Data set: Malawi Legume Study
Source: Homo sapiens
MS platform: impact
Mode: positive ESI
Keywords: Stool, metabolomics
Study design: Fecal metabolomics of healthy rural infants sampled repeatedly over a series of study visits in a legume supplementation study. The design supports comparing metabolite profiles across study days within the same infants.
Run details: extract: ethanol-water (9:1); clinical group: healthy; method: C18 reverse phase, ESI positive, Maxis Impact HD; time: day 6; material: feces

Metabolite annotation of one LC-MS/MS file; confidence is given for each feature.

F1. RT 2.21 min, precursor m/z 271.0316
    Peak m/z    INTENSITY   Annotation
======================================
     92.0485          136     C6H6N+
    108.0438          143    C6H6NO+
    116.0278           42   C3H6N3S+
    156.0110         1000  C6H6NO2S+
    157.0139           54
    158.0092           24   C6H8NS2+
    271.0323          492 C9H11N4O2S2+ precursor
What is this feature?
Level 2: sulfamethizole | C9H10N4O2S2 | [M+H]+ | S(=O)(=O)(Nc1nnc(C)s1)c1ccc(N)cc1. Compound class: Benzenoids > Benzene and substituted derivatives.

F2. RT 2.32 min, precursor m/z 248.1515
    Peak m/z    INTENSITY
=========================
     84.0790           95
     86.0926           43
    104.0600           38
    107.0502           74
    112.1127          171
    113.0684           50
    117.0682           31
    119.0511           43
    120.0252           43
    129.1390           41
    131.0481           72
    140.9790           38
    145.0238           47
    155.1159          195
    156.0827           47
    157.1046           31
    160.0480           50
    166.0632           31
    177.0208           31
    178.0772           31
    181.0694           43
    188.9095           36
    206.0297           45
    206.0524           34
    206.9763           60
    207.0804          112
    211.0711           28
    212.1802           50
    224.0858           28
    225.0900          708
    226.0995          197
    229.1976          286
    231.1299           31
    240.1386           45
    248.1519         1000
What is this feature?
Not annotated.

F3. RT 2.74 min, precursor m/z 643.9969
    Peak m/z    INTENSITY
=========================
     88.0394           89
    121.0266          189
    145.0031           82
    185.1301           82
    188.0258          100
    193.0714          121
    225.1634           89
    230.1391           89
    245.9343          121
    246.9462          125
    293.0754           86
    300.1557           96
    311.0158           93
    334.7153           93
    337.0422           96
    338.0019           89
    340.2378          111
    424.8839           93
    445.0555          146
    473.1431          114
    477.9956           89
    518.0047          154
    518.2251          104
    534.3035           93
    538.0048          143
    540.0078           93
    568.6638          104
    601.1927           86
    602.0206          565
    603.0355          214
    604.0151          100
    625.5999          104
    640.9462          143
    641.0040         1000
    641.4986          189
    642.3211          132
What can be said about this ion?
Not annotated.

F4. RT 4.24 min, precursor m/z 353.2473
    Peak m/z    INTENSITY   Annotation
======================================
    121.0978           33
    143.0836          100
    145.0997          113
    155.0855           45    C12H11+
    157.1009           54    C12H13+
    169.1018           77    C13H13+
    171.1177          101    C13H15+
    181.1058           40
    182.1084           55   C14H14+•
    183.1168          168    C14H15+
    185.1313          129
    193.1003           38    C15H13+
    195.1194           36
    196.1240           71   C15H16+•
    197.1316          108    C15H17+
    199.1478           64    C15H19+
    209.1326           94    C16H17+
    210.1376           77
    225.1642          142    C17H21+
    227.1412          106
    235.1477           83    C18H19+
    243.1385           42  C16H19O2+
    245.1536          424  C16H21O2+
    246.1562           80
    249.1657           63
    253.1585          183   C18H21O+
    261.1664           46
    271.1680          383
    272.1740           55
    285.1830           85
    297.1854          124  C20H25O2+
    311.2007           77  C21H27O2+
    317.2275          130    C24H29+
    335.2362          326   C24H31O+
    336.2414           67
    353.2488         1000 C24H33O2+ precursor
What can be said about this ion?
Ion formula C24H33O2+; adduct and structure open. Class: Steroids and steroid derivatives. May be an in-source fragment. (p = 1.00)

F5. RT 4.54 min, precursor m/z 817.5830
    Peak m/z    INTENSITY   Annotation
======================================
    159.1170           20
    185.1328           15
    199.1480           24
    213.1640           42    C16H21+
    215.1782           11
    227.1435           15
    227.1791           20
    239.1797           11
    241.1948           11
    245.1534           38
    247.1696           20
    254.2038           18
    255.2092           15
    259.1699           16
    261.1848           18
    273.1847           17
    319.2412           17
    337.2527           34
    355.2635         1000  C24H35O2+
    356.2667          244
    357.2696           30
    373.2741          704  C24H37O3+
    374.2771          179
    375.2798           21
    391.2840           58  C24H39O4+
    392.2868           15
    781.5639           22
    782.5644           13
    799.5716           92  C48H79O9+
    800.5760           51
    801.5809           12
    817.5822          297 C48H81O10+ precursor
What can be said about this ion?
Ion formula C48H81O10+; adduct and structure open. Class: Steroids and steroid derivatives. (p = 1.00)

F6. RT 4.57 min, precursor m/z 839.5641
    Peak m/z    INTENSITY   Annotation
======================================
    338.2558           11
    355.2635          119  C24H35O2+
    356.2674           75
    373.2721           44 C22H38NaO3+
    374.2784           36
    426.3228           27
    427.3279           31
    431.2766         1000 C24H40NaO5+
    432.2790          235
    433.2833           41
    449.2881           74 C24H42NaO6+
    450.2902           15
    465.2490           16
    632.4057           12
    632.9118           30
    633.4196           13
    818.5917           23
    819.5972           11
    837.2560           27
    839.5646          219 C48H80NaO10+ precursor
Annotation?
Ion formula C48H80NaO10+; adduct and structure open. Class: Steroids and steroid derivatives. (p = 1.00)

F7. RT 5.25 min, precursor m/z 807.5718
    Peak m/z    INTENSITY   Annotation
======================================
    235.1759           15
    357.2800           84  C24H37O2+
    358.2845           17
    410.3221           10
    413.2751           13
    415.2821         1000 C24H40NaO4+
    416.2857          346
    417.2873           19
    418.2918           17
    431.2499           10
    433.2910          241
    434.2918           51
    435.2924           21
    449.2681           25
    450.2623           12
    456.3100           14
    467.2728           16
    608.4221           35
    608.9214           34
    609.4254           21
    805.5313           11
    807.5773          149 C48H80NaO8+ precursor
Identity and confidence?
Ion formula C48H80NaO8+; adduct and structure open. (p = 1.00)

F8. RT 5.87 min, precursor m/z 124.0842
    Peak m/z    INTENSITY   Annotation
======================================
     80.1090           35
     83.0601          100    C4H7N2+
     84.0433           35
     84.0810           32    C5H10N+
    124.0871         1000 C6H10N3+ precursor
Annotation?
Ion formula C6H10N3+; adduct and structure open. (p = 0.91)

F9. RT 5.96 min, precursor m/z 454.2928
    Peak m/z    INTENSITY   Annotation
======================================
     95.0878           22
    124.0121           26
    125.0297           22
    155.0073           24
    157.1239           30
    161.0949           34
    172.0291           35
    205.1722           31
    210.0028           36
    216.0616           65
    220.0216           24
    227.1134           24
    269.1323           35
    272.9760           30
    282.2783          181  C18H36NO+
    296.0085           28
    303.1880           23
    309.1284           25
    313.2720         1000
    314.2813          182
    315.2786           29
    322.2527           26
    336.3534           31
    342.8920           26
    353.1807           38
    355.2140           42
    373.7523           37
    393.2524           93
    406.2895           29
    421.7501           32
    436.2791          250
    437.2816          107
    437.3443           35
    439.3460           24
    452.5241           25
    454.2924          548 C21H45NO7P+ precursor
Which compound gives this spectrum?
[M+H]+ of LPE 16:0, C21H44NO7P (rule-based lipid annotation).

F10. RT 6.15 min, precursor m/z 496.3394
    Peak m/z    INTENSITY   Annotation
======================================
     85.1016            5
     86.0952            8
    104.1066          182   C5H14NO+
    105.1105            8
    106.9726            6
    124.9988           24
    179.0117            7
    184.0734          472 C5H15NO4P+
    185.0774           30
    186.0774            5
    209.1462            6
    214.0872            5
    257.1039            6
    258.1168           14
    280.9782            7
    310.1751            7
    313.2729           39
    314.2703            8
    325.1823            5
    344.0981            6
    409.9513            7
    431.2432            6
    433.1988            6
    434.2583            6
    437.1960            6
    451.2797           10
    453.2830           12
    464.2750            6
    475.5531            6
    478.3282           51 C24H49NO6P+
    480.2708            7
    481.3617            6
    487.7437            6
    494.1785            7
    494.3599            7
    496.3405         1000 C24H51NO7P+ precursor
What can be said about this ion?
LPC 16:0, C24H50NO7P, [M+H]+; lysophosphatidylcholine by its class-specific fragments.

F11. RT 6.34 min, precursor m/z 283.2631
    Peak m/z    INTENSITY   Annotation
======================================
     81.0689          198      C6H9+
     83.0850          350     C6H11+
     85.1005          370     C6H13+
     95.0848          184     C7H11+
     97.0651          133     C6H9O+
     97.1004          289     C7H13+
    107.0862          170     C8H11+
    109.1006          183     C8H13+
    111.0807          199    C7H11O+
    111.1163          216     C8H15+
    115.0756          166   C6H11O2+
    121.1015          288     C9H13+
    123.1156          135
    125.0950          263
    129.0912          171   C7H13O2+
    135.1160          274    C10H15+
    139.1113          310    C9H15O+
    143.1066          136   C8H15O2+
    149.1330          244    C11H17+
    153.1279          324   C10H17O+
    157.1220          127   C9H17O2+
    163.1483          296
    167.1422          235   C11H19O+
    171.1376          132  C10H19O2+
    177.1641          194
    181.1582          203   C12H21O+
    191.1787          149
    195.1751          147   C13H23O+
    209.1891          178   C14H25O+
    213.1839           93
    227.2006          104  C14H27O2+
    247.2428          868    C18H31+
    248.2459          135
    265.2520         1000   C18H33O+
    266.2551          187
    283.2640          247 C18H35O2+ precursor
Identity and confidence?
Ion formula C18H35O2+; adduct and structure open. (p = 1.00)

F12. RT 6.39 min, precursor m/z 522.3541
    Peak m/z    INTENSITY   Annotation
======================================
     86.0953           37
    104.1065          295   C5H14NO+
    106.0498           39
    125.9961           49   CH5NO4P+
    134.9933           42
    157.1003           30
    166.0636           29
    173.0959           37
    174.0146           40
    184.0731         1000 C5H15NO4P+
    185.0739           86
    189.1098           34
    258.1125           95
    262.9245           27
    263.0755           32
    328.0901           37
    339.2879           53
    341.2505           29
    341.3010           79
    343.2162           32
    350.3754           27
    378.1567           47
    389.8756           34
    396.8334           39
    421.2751           34
    422.0361           30
    424.2328           30
    426.3149           36
    440.5211           44
    449.2649           42
    449.3477           29
    467.2662           36
    498.4821           52
    508.3043           33
    520.3410           46
    522.3550          831 C26H53NO7P+ precursor
What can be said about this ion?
LPC 18:1, C26H52NO7P, [M+H]+; lysophosphatidylcholine by its class-specific fragments.

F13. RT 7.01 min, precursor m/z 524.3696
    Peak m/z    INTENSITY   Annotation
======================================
     86.1017           39
     88.0393           28   C3H6NO2+
    104.1080          119   C5H14NO+
    123.0846           39
    125.0013           64
    139.0410           49
    147.1149           36
    154.1236           54   C9H16NO+
    159.0770           30
    163.1514           44
    166.0592           62
    181.0233           32
    184.0482           35
    184.0732          667 C5H15NO4P+
    185.0744           58
    191.1064           35  C12H15O2+
    267.2636           30
    309.8699           31
    319.1687           36
    327.2082           50
    341.2337           30
    341.3007          223
    348.3611           28
    354.3057           64
    391.9141           32
    402.0852           41
    421.2754           40
    441.2167           37
    454.8946           50
    462.2923           30
    465.2239           40
    495.0103           34
    506.3816           43
    522.3311           36
    522.3815           72
    524.3729         1000 C26H55NO7P+ precursor
What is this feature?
Lipid: LPC 18:0 (C26H54NO7P, [M+H]+).
